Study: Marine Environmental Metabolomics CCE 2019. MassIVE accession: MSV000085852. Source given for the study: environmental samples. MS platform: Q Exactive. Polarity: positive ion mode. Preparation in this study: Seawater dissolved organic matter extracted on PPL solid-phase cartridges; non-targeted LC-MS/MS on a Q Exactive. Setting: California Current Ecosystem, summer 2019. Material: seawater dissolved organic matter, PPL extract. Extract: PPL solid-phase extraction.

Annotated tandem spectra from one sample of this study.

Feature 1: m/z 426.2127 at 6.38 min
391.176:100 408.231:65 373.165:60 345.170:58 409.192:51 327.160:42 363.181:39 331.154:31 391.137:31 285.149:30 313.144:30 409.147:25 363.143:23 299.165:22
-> Likely formula C21H28O8 ([M+NH4]+, ion C21H32NO8+). Confidence 0.97.
Annotated peaks: 285.149 C18H21O3+; 299.165 C19H23O3+; 313.144 C19H21O4+; 327.160 C20H23O4+ loss of CH9NO4; 331.154 C19H23O5+ loss of C2H9NO3; 345.170 C20H25O5+ loss of CH7NO3; 363.181 C20H27O6+ loss of CH5NO2; 373.165 C21H25O6+ loss of 2 H2O + NH3; 391.176 C21H27O7+ loss of H2O + NH3

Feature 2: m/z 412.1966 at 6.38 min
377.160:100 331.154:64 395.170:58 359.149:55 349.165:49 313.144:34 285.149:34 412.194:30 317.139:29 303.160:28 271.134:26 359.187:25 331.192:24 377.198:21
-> Likely formula C20H26O8 ([M+NH4]+, ion C20H30NO8+). Confidence 0.98.
Annotated peaks: 271.134 C17H19O3+; 285.149 C18H21O3+; 303.160 C18H23O4+; 313.144 C19H21O4+ loss of CH9NO4; 317.139 C18H21O5+ loss of C2H9NO3; 331.154 C19H23O5+ loss of CH7NO3; 349.165 C19H25O6+ loss of CH5NO2; 377.160 C20H25O7+ loss of H2O + NH3; 395.170 C20H27O8+ loss of NH3; 412.194 C20H30NO8+ precursor

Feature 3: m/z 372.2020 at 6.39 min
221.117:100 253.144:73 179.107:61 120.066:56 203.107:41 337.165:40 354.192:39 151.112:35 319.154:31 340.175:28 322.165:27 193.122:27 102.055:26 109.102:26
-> Best ion formula, uncertain: C18H30NO7+. Confidence 0.79.
Annotated peaks: 102.055 C4H8NO2+; 109.102 C8H13+; 120.066 C4H10NO3+; 151.112 C10H15O+; 179.107 C11H15O2+; 193.122 C12H17O2+; 203.107 C13H15O2+; 221.117 C13H17O3+; 253.144 C14H21O4+; 319.154 C18H23O5+ loss of 2 H2O + NH3; 337.165 C18H25O6+ loss of H2O + NH3; 354.192 C18H28NO6+ loss of H2O
